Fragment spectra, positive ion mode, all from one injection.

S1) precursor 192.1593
{"mzs": [55.0545,56.0499,58.0654,59.0493,67.0545,70.0652,98.0964,108.0441,109.0522,114.0913,116.1072,156.1376,174.1488,192.1597], "intensities": [5,7,3,18,3,6,43,4,3,4,10,14,55,100], "ion": ["","","","C3H7O+","","","C6H12N+ (loss of C3H10O3)","","","C6H12NO+ (loss of C3H10O2)","C6H14NO+ (loss of C3H8O2)","C9H18NO+ (loss of 2 H2O)","C9H20NO2+ (loss of H2O)","C9H22NO3+ precursor"]}
-> Tentative: Triisopropanolamine (C9H21NO3, [M+H]+), N(CC(C)O)(CC(C)O)CC(C)O, or a close isomer. Retention 285 s. CE 57.

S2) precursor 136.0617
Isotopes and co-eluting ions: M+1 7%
{"mzs": [55.0293,67.0291,91.0538,92.0243,94.0397,109.0108,109.0508,110.0350,119.0352,136.0617], "intensities": [1,2,1,5,2,1,1,1,18,100], "ion": ["C2H3N2+ (loss of C3H3N3)","C3H3N2+ (loss of C2H3N3)","","C4H2N3+ (loss of CH4N2)","C4H4N3+ (loss of CH2N2)","","C4H5N4+ (loss of HCN)","","C5H3N4+ (loss of NH3)","C5H6N5+ precursor"]}
-> Ion formula C5H6N5+; adduct and structure open. Class: Imidazopyrimidines. Possibly formed in the source. Estimated probability 1.00. Retention 285 s. CE 57.

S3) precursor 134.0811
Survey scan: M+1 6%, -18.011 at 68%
{"mzs": [56.0497,57.0339,60.0445,72.0807,74.0601,81.0699,88.0752,92.9003,102.0546,116.0706,130.9915,134.0816], "intensities": [93,7,9,10,100,6,7,12,12,24,6,7], "ion": ["C3H6N+ (loss of C2H6O3)","C3H5O+ (loss of C2H7NO2)","C2H6NO+ (loss of C3H6O2)","C4H10N+ (loss of CH2O3)","C3H8NO+ (loss of C2H4O2)","","C4H10NO+ (loss of CH2O2)","","C4H8NO2+ (loss of CH4O)","C5H10NO2+ (loss of H2O)","","C5H12NO3+ precursor"]}
-> Likely formula C5H11NO3 ([M+H]+, ion C5H12NO3+). Class: Carboxylic acids and derivatives. Estimated probability 0.94. Retention 286 s. CE 57.
Candidates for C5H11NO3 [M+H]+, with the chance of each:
  0.13 methyl (2S)-2-amino-4-hydroxybutanoate, COC(=O)C(N)CCO (in silico)
  0.05 methyl (2S,3S)-2-amino-3-hydroxybutanoate, COC(=O)C(N)C(C)O
  0.82 other

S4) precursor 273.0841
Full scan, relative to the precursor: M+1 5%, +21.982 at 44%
{"mzs": [110.0351,119.0355,137.0458], "intensities": [8,6,100], "ion": ["C4H4N3O+","C5H3N4+","C5H5N4O+"]}
-> Ion formula C10H9N8O2+; adduct and structure open. Class: Imidazopyrimidines. Estimated probability 0.98. Retention 287 s. CE 57.

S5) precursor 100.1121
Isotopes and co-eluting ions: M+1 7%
{"mzs": [55.0545,58.0289,69.0336,83.0855,100.1121], "intensities": [77,28,7,100,39], "ion": ["C4H7+ (loss of C2H7N)","","","C6H11+ (loss of NH3)","C6H14N+ precursor"]}
-> Ion formula C6H14N+; adduct and structure open. Class: Organonitrogen compounds. Possibly formed in the source. Estimated probability 1.00. Retention 287 s. CE 57.

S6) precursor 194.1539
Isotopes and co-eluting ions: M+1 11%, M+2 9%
{"mzs": [55.0544,56.0496,67.0544,69.0700,70.0653,79.0544,81.0699,82.0653,84.0445,84.0807,91.0542,93.0697,95.0492,95.0854,98.0599,98.0960,176.1426,194.1539], "intensities": [2,1,5,1,4,3,4,1,2,2,2,2,1,2,2,1,1,100], "ion": ["C4H7+","C3H6N+","C5H7+","C5H9+","C4H8N+","C6H7+","C6H9+","C5H8N+","C4H6NO+","C5H10N+","C7H7+","C7H9+","C6H7O+ (loss of C6H13N)","C7H11+ (loss of C5H9NO)","C5H8NO+ (loss of C7H12)","C6H12N+ (loss of C6H8O)","C12H18N+ (loss of H2O)","C12H20NO+ precursor"]}
-> Likely formula C12H19NO ([M+H]+, ion C12H20NO+). Estimated probability 0.85. Retention 288 s. CE 57.
Candidates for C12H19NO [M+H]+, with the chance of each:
  0.15 1-azatricyclo[7.3.1.05,13]tridecan-2-one, O=C1CCC2CCCC3CCCN1C32
  0.06 4-methyl-9-azatricyclo[7.3.0.03,5]dodecan-8-one, CC1C2CCC(=O)N3CCCC3CC12
  0.05 C=CCC1CCCC(=O)N2CCCC12
  0.74 other

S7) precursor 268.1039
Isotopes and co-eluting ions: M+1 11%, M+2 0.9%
{"mzs": [119.0352,136.0617,137.0457,268.1038], "intensities": [9,100,4,28], "ion": ["C5H3N4+","C5H6N5+ protonated adenine","C5H5N4O+","C10H14N5O4+ precursor"]}
-> [M+H]+ of Adenosine (C10H13N5O4); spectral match. Nc1ncnc2c1ncn2C1OC(CO)C(O)C1O. Retention 288 s. CE 57.

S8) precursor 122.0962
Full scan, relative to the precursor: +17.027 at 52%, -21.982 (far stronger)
{"mzs": [52.9585,53.0388,79.0541,107.0730,122.0964], "intensities": [4,4,8,5,100], "ion": ["","C4H5+ (loss of C4H7N)","C6H7+ (loss of C2H5N)","C7H9N+•","C8H12N+ precursor"]}
-> Ion formula C8H12N+; adduct and structure open. Estimated probability 1.00. Retention 288 s. CE 57.

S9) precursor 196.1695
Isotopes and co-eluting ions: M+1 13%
{"mzs": [53.0387,55.0180,55.0545,56.0496,67.0543,69.0700,70.0649,79.0542,81.0699,83.0853,84.0444,84.0808,91.0539,93.0697,95.0856,107.0852,178.1593,196.1696], "intensities": [1,1,6,1,6,2,1,2,5,1,4,1,1,1,5,1,1,100], "ion": ["C4H5+","C3H3O+","C4H7+","C3H6N+","C5H7+","C5H9+","C4H8N+","C6H7+","C6H9+","C6H11+","C4H6NO+","C5H10N+","C7H7+","C7H9+","C7H11+","C8H11+ (loss of C4H11NO)","C12H20N+ (loss of H2O)","C12H22NO+ precursor"]}
-> Likely formula C12H21NO ([M+H]+, ion C12H22NO+). Estimated probability 0.75. Retention 288 s. CE 57.
Candidates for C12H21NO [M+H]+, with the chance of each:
  0.16 5-[(E)-oct-1-enyl]pyrrolidin-2-one, CCCCCCC=CC1CCC(=O)N1
  0.84 other

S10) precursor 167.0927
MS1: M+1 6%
{"mzs": [54.0341,81.0447,122.0713,139.0978,167.0927], "intensities": [15,100,46,57,97], "ion": ["C3H4N+","C4H5N2+ (loss of C3H6N2O)","C6H8N3+ (loss of CH3NO)","C6H11N4+ (loss of CO)","C7H11N4O+ precursor"]}
-> Ion formula C7H11N4O+; adduct and structure open. Estimated probability 1.00. Retention 288 s. CE 57.

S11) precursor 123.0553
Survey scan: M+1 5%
{"mzs": [53.0387,78.0339,80.0495,96.0444,106.0286,123.0553], "intensities": [4,3,44,12,2,100], "ion": ["C4H5+ (loss of C2H2N2O)","C5H4N+ (loss of CH3NO)","C5H6N+ (loss of HNCO)","C5H6NO+ (loss of HCN)","C6H4NO+ (loss of NH3)","C6H7N2O+ precursor"]}
-> Level 2: Nicotinamide | C6H6N2O | [M+H]+ | N=C(O)c1cccnc1. Retention 288 s. CE 57.

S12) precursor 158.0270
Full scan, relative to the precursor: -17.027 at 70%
{"mzs": [51.0232,53.0389,77.0387,81.0335,95.0492,105.0448,141.0005], "intensities": [13,47,19,6,100,39,42], "ion": ["C4H3+","C4H5+","C6H5+ phenyl","C5H5O+ (loss of CH3NOS)","C6H7O+ (loss of HNOS)","","C6H5O2S+ (loss of NH3)"]}
-> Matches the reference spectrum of Benzenesulfonamide. Formula C6H7NO2S, ion [M+H]+, structure N=S(=O)(O)c1ccccc1. Retention 289 s. CE 57.

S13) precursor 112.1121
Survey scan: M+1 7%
{"mzs": [55.0544,67.0544,93.0698,95.0855,112.1121], "intensities": [11,28,5,96,100], "ion": ["C4H7+ (loss of C3H7N)","C5H7+ (loss of C2H7N)","","C7H11+ (loss of NH3)","C7H14N+ precursor"]}
-> Ion formula C7H14N+; adduct and structure open. Estimated probability 1.00. Retention 289 s. CE 57.

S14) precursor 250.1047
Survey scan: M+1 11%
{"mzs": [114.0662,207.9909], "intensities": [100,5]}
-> Unassigned. Retention 289 s. CE 57.

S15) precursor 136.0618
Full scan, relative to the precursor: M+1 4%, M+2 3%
{"mzs": [55.0293,67.0292,82.0404,91.0540,92.0243,94.0402,109.0105,109.0510,119.0352,136.0618], "intensities": [1,3,1,1,4,3,1,2,18,100], "ion": ["C2H3N2+ (loss of C3H3N3)","C3H3N2+ (loss of C2H3N3)","C3H4N3+ (loss of C2H2N2)","","C4H2N3+ (loss of CH4N2)","C4H4N3+ (loss of CH2N2)","","C4H5N4+ (loss of HCN)","C5H3N4+ (loss of NH3)","C5H6N5+ precursor"]}
-> Adenine, C5H5N5, [M+H]+, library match (level 2). SMILES Nc1ncnc2[nH]cnc12. (Organoheterocyclic compounds / Imidazopyrimidines). Retention 289 s. CE 57.

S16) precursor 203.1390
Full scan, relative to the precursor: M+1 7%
{"mzs": [55.0545,58.9952,72.0808,86.0964,86.9899,100.0216,104.0707,116.0165,144.0113,157.0437,162.0218,203.1411], "intensities": [7,38,49,100,5,35,4,22,7,5,13,7], "ion": ["C4H7+","","C4H10N+","C5H12N+","","","C4H10NO2+ (loss of C5H9NO)","","","","","C9H19N2O3+ precursor"]}
-> Likely formula C9H18N2O3 ([M+H]+, ion C9H19N2O3+). Class: Carboxylic acids and derivatives. Estimated probability 0.97. Retention 290 s. CE 57.

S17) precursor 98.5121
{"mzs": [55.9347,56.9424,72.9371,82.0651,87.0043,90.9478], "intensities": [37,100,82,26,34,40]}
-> No annotation. Retention 290 s. CE 57.

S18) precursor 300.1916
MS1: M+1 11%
{"mzs": [70.0652,72.0809,169.1335,197.1285,203.1397,300.1908], "intensities": [100,12,20,21,4,10], "ion": ["C4H8N+","C4H10N+","C9H17N2O+","C10H17N2O2+","C9H19N2O3+ (loss of C5H7NO)","C14H26N3O4+ precursor"]}
-> Likely formula C14H25N3O4 ([M+H]+, ion C14H26N3O4+). Class: Carboxylic acids and derivatives. Estimated probability 0.96. Retention 292 s. CE 57.

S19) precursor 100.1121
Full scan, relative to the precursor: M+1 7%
{"mzs": [55.0544,58.0289,69.0336,82.0652,83.0855,100.1120], "intensities": [75,36,12,4,100,45], "ion": ["C4H7+ (loss of C2H7N)","","","","C6H11+ (loss of NH3)","C6H14N+ precursor"]}
-> Cyclohexylamine, C6H13N, [M+H]+, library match (level 2). SMILES NC1CCCCC1. Retention 292 s. CE 57.

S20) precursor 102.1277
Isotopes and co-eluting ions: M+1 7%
{"mzs": [58.0653,60.0558,60.0810,72.0808,74.0965,102.1277], "intensities": [14,1,5,3,17,100], "ion": ["C3H8N+ (loss of C3H8)","","C3H10N+ (loss of C3H6)","C4H10N+ (loss of C2H6)","C4H12N+ (loss of C2H4)","C6H16N+ precursor"]}
-> Ion formula C6H16N+; adduct and structure open. Class: Organonitrogen compounds. Estimated probability 1.00. Retention 292 s. CE 57.

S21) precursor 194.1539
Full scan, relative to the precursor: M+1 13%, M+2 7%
{"mzs": [55.0180,55.0544,56.0496,67.0542,69.0699,70.0652,79.0543,81.0700,84.0443,84.0807,91.0541,93.0699,95.0491,95.0853,96.0808,98.0600,98.0962,194.1539], "intensities": [1,2,1,4,1,3,3,4,2,2,2,2,1,2,1,3,1,100], "ion": ["C3H3O+","C4H7+","C3H6N+","C5H7+","C5H9+","C4H8N+","C6H7+","C6H9+","C4H6NO+","C5H10N+","C7H7+","C7H9+","C6H7O+ (loss of C6H13N)","C7H11+ (loss of C5H9NO)","C6H10N+ (loss of C6H10O)","C5H8NO+ (loss of C7H12)","C6H12N+ (loss of C6H8O)","C12H20NO+ precursor"]}
-> Likely formula C12H19NO ([M+H]+, ion C12H20NO+). Estimated probability 0.86. Retention 292 s. CE 57.
Candidates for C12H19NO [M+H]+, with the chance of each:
  0.15 1-azatricyclo[7.3.1.05,13]tridecan-2-one, O=C1CCC2CCCC3CCCN1C32
  0.06 4-methyl-9-azatricyclo[7.3.0.03,5]dodecan-8-one, CC1C2CCC(=O)N3CCCC3CC12
  0.05 C=CCC1CCCC(=O)N2CCCC12
  0.74 other

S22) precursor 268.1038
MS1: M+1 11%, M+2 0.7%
{"mzs": [119.0353,136.0618,268.1040], "intensities": [7,100,31], "ion": ["C5H3N4+","C5H6N5+ protonated adenine","C10H14N5O4+ precursor"]}
-> [M+H]+ of Adenosine (C10H13N5O4); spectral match. n1cnc2c(ncn2C2OC(CO)C(O)C2O)c1N. Belongs to Purine nucleosides. Retention 292 s. CE 57.

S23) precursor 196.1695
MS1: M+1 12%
{"mzs": [53.0388,55.0180,55.0545,56.0496,65.0389,67.0543,69.0699,70.0652,79.0542,81.0699,83.0856,84.0445,84.0806,91.0541,93.0699,95.0855,105.0700,196.1696], "intensities": [1,1,6,1,1,7,2,1,2,5,1,4,1,1,1,4,1,100], "ion": ["C4H5+","C3H3O+","C4H7+","C3H6N+","C5H5+","C5H7+","C5H9+","C4H8N+","C6H7+","C6H9+","C6H11+","C4H6NO+","C5H10N+","C7H7+","C7H9+","C7H11+","C8H9+ (loss of C4H13NO)","C12H22NO+ precursor"]}
-> Likely formula C12H21NO ([M+H]+, ion C12H22NO+). Estimated probability 0.75. Retention 293 s. CE 57.
Candidates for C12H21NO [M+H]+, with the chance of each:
  0.17 5-[(E)-oct-1-enyl]pyrrolidin-2-one, CCCCCCC=CC1CCC(=O)N1
  0.83 other

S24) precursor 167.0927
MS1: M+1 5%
{"mzs": [54.0341,81.0448,122.0713,139.0979,167.0927], "intensities": [17,100,41,49,98], "ion": ["C3H4N+","C4H5N2+ (loss of C3H6N2O)","C6H8N3+ (loss of CH3NO)","C6H11N4+ (loss of CO)","C7H11N4O+ precursor"]}
-> Ion formula C7H11N4O+; adduct and structure open. Estimated probability 1.00. Retention 293 s. CE 57.

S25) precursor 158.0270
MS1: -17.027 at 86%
{"mzs": [51.0232,53.0388,77.0386,81.0336,95.0492,105.0448,141.0005], "intensities": [11,47,18,5,100,42,42], "ion": ["C4H3+","C4H5+","C6H5+ phenyl","C5H5O+ (loss of CH3NOS)","C6H7O+ (loss of HNOS)","","C6H5O2S+ (loss of NH3)"]}
-> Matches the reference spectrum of Benzenesulfonamide. Formula C6H7NO2S, ion [M+H]+, structure N=S(=O)(O)c1ccccc1. Retention 293 s. CE 57.

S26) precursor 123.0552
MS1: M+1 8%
{"mzs": [53.0387,78.0339,80.0495,96.0444,106.0282,123.0552], "intensities": [4,3,38,12,2,100], "ion": ["C4H5+ (loss of C2H2N2O)","C5H4N+ (loss of CH3NO)","C5H6N+ (loss of HNCO)","C5H6NO+ (loss of HCN)","C6H4NO+ (loss of NH3)","C6H7N2O+ precursor"]}
-> Level 2: Nicotinamide | C6H6N2O | [M+H]+ | N=C(O)c1cccnc1. Compound class: Organoheterocyclic compounds > Pyridines and derivatives. Retention 293 s. CE 57.

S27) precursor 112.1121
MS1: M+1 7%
{"mzs": [55.0545,67.0543,82.0653,93.0700,95.0855,112.1120], "intensities": [11,28,4,4,91,100], "ion": ["C4H7+ (loss of C3H7N)","C5H7+ (loss of C2H7N)","C5H8N+ (loss of C2H6)","","C7H11+ (loss of NH3)","C7H14N+ precursor"]}
-> Ion formula C7H14N+; adduct and structure open. Estimated probability 1.00. Retention 294 s. CE 57.

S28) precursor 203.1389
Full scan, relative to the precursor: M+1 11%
{"mzs": [55.0544,58.9952,72.0808,86.0965,100.0215,104.0705,116.0164,144.0110,157.0429,162.0220,203.1407], "intensities": [21,33,100,12,28,7,16,6,4,11,7], "ion": ["C4H7+","","C4H10N+","C5H12N+","","C4H10NO2+ (loss of C5H9NO)","","","","","C9H19N2O3+ precursor"]}
-> Likely formula C9H18N2O3 ([M+H]+, ion C9H19N2O3+). Class: Carboxylic acids and derivatives. Estimated probability 0.97. Retention 294 s. CE 57.

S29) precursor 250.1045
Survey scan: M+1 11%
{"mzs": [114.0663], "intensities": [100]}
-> Not annotated. Retention 294 s. CE 57.

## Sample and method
Source: Homo sapiens; Rickettsia parkeri
Acquired on: Thermo Q Exactive HF hybrid Orbitrap
This injection: material: A549 cells; treatment: Rickettsia parkeri infection; time: 4 days; strain: A549; genotype: Rickettsia parkeri & human
Dataset: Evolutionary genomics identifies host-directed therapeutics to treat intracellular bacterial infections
